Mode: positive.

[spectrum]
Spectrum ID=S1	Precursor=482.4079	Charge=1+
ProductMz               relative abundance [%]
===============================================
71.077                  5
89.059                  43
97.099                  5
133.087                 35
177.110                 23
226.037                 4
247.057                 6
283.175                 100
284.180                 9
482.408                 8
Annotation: Ion C25H56NO7+, likely [M+NH4]+ of C25H52O7; structure open. Likely class: Organooxygen compounds. Retention 4.4 min.
Structure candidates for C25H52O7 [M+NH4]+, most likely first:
  CCCCCCCCCCCCCOCCOCCOCCOCCOCCOCCO: 50%
  not listed: 50%
Annotated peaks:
  482.408 C25H56NO7+ (precursor)
  283.175 C12H27O7+

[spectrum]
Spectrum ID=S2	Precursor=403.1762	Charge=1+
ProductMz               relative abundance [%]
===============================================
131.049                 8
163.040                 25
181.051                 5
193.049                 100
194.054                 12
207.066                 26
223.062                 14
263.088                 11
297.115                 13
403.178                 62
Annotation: Ion C22H27O7+, likely [M+H]+ of C22H26O7; structure open. Likely class: Flavonoids. Retention 2.6 min.
Structure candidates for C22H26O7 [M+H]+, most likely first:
  COc1cc(OC)c2c(c1CC(O)C(C)(O)CO)OC(c1ccccc1)CC2=O (in silico): 14%
  not listed: 86%
Annotated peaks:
  403.178 C22H27O7+ (precursor)
  297.115 C18H17O4+
  223.062 C11H11O5+
  207.066 C11H11O4+
  193.049 C10H9O4+
  181.051 C9H9O4+
  163.040 C9H7O3+
  131.049 C9H7O+

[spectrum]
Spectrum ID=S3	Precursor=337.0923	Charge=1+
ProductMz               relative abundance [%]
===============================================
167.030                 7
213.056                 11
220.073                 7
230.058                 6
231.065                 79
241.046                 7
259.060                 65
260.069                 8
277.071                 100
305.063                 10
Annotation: Ion formula C16H17O8+; adduct and structure open. Likely class: Benzopyrans. Retention 2.0 min.
Structure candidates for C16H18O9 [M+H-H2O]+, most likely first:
  Magnolioside, COc1cc2oc(=O)ccc2cc1OC1OC(CO)C(O)C(O)C1O: 30%
  not listed: 70%
Annotated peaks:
  305.063 C15H13O7+ (loss of CH4O)
  277.071 C14H13O6+ (loss of C2H4O2)
  259.060 C14H11O5+ (loss of C2H6O3)
  231.065 C13H11O4+
  213.056 C13H9O3+

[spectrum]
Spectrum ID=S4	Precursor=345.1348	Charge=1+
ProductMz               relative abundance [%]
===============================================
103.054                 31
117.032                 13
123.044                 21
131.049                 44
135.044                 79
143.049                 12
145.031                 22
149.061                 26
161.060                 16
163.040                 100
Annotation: Ion C19H21O6+, likely [M+H]+ of C19H20O6; structure open. Likely class: Diarylheptanoids. Retention 2.3 min.
Structure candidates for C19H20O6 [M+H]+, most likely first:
  1,7-bis(3,4-dihydroxyphenyl)-5-hydroxyhept-1-en-3-one, O=C(C=Cc1ccc(O)c(O)c1)CC(O)CCc1ccc(O)c(O)c1 (in silico): 18%
  not listed: 82%
Annotated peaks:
  163.040 C9H7O3+
  161.060 C10H9O2+
  149.061 C9H9O2+
  143.049 C10H7O+
  135.044 C8H7O2+
  131.049 C9H7O+
  123.044 C7H7O2+
  103.054 C8H7+

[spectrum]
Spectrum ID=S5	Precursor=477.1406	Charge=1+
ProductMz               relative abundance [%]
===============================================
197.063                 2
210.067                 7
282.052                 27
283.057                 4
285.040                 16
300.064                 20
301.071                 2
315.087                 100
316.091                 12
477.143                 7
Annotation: [M+H]+ of C23H24O11: linaroside, COc1ccc(-c2cc(=O)c3c(O)c(OC)c(OC4OC(CO)C(O)C(O)C4O)cc3o2)cc1, or an isomer much like it. Likely class: Flavonoids. Retention 2.6 min.
Annotated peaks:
  477.143 C23H25O11+ (precursor)
  315.087 C17H15O6+
  285.040 C15H9O6+

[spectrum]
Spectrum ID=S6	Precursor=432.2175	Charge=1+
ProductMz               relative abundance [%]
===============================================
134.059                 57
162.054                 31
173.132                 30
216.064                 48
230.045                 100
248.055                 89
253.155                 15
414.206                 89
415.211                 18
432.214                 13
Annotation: Ion formula C27H30NO4+; adduct and structure open. This ion alone may not settle the call. Retention 3.8 min.
Annotated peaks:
  432.214 C27H30NO4+ (precursor)
  414.206 C27H28NO3+ (loss of H2O)
  230.045 C12H8NO4+
  216.064 C12H10NO3+
  173.132 C13H17+
  162.054 C9H8NO2+
  134.059 C8H8NO+

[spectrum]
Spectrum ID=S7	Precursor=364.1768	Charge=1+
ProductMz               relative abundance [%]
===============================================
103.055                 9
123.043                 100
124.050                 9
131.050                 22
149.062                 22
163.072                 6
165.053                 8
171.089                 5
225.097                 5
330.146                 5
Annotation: Ion C19H26NO6+, likely [M+NH4]+ of C19H22O6; structure open. Likely class: Diarylheptanoids. Retention 2.3 min.
Structure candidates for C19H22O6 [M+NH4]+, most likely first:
  1,7-bis(3,4-dihydroxyphenyl)-6-hydroxyheptan-3-one, O=C(CCc1ccc(O)c(O)c1)CCC(O)Cc1ccc(O)c(O)c1: 30%
  Hirsutanonol, O=C(CCc1ccc(O)c(O)c1)CC(O)CCc1ccc(O)c(O)c1: 28%
  not listed: 42%
Annotated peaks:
  149.062 C9H9O2+
  131.050 C9H7O+
  123.043 C7H7O2+
  103.055 C8H7+

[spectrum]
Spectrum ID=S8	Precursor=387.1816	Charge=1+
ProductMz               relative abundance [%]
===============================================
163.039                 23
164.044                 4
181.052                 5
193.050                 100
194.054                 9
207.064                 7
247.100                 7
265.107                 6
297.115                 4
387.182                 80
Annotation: Ion C22H27O6+, likely [M+H]+ of C22H26O6; structure open. Likely class: Flavonoids. Retention 2.9 min.
Structure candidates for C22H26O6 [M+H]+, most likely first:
  COc1cc(OC)c2c(c1CC(O)C(C)(C)O)OC(c1ccccc1)CC2=O: 42%
  not listed: 58%
Annotated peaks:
  387.182 C22H27O6+ (precursor)
  297.115 C18H17O4+ (loss of C4H10O2)
  265.107 C14H17O5+
  207.064 C11H11O4+
  193.050 C10H9O4+
  163.039 C9H7O3+

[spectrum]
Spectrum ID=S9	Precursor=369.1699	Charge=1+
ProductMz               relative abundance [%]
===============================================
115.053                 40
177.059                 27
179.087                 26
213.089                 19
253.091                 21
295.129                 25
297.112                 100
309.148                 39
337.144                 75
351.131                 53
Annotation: Ion formula C22H25O5+; adduct and structure open. Likely class: Flavonoids. Retention 3.5 min.
Structure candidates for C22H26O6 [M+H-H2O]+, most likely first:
  COc1cc(OC)c2c(c1CC(O)C(C)(C)O)OC(c1ccccc1)CC2=O: 30%
  not listed: 70%
Annotated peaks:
  337.144 C21H21O4+ (loss of CH4O)
  309.148 C20H21O3+ (loss of C2H4O2)
  297.112 C18H17O4+ (loss of C4H8O)
  295.129 C19H19O3+ (loss of C3H6O2)
  213.089 C14H13O2+
  179.087 C14H11+
  115.053 C9H7+

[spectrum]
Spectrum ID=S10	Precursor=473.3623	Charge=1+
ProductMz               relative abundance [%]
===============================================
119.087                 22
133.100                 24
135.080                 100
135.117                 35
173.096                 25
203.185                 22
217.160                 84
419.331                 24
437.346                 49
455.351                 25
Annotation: Ion formula C30H49O4+; adduct and structure open. Retention 3.0 min.
Structure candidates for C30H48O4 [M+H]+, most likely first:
  Lucidumol A, CC(CCC(O)C(C)(C)O)C1CCC2(C)C3=C(CCC12C)C1(C)CCC(=O)C(C)(C)C1CC3=O: 6%
  Lycernuic ketone c, CC12CCC3C(C)(CO)C(O)CCC3(C)C1CCC1C(=CC(=O)C3C(C)(C)C(O)CCC13C)C2: 5%
  not listed: 89%
Annotated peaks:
  455.351 C30H47O3+ (loss of H2O)
  437.346 C30H45O2+ (loss of 2 H2O)
  419.331 C30H43O+ (loss of 3 H2O)
  217.160 C15H21O+
  173.096 C12H13O+
  135.117 C10H15+
  135.080 C9H11O+
  133.100 C10H13+
  119.087 C9H11+

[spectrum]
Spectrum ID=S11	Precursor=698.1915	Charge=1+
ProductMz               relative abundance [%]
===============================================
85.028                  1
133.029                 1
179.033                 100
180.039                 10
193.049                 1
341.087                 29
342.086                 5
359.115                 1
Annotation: Ion formula C30H36NO18+; adduct and structure open. Retention 1.5 min.
Annotated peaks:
  342.086 C14H16NO9+
  341.087 C15H17O9+
  179.033 C9H7O4+

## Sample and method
Acquired on: Maxis II HD Bruker q-TOF
Material: methyl 4,8-dihydroxy-6-(hydroxymethyl)-9-oxo-4,4a-dihydroxanthene-1-carboxylate
Run type: standard
Project: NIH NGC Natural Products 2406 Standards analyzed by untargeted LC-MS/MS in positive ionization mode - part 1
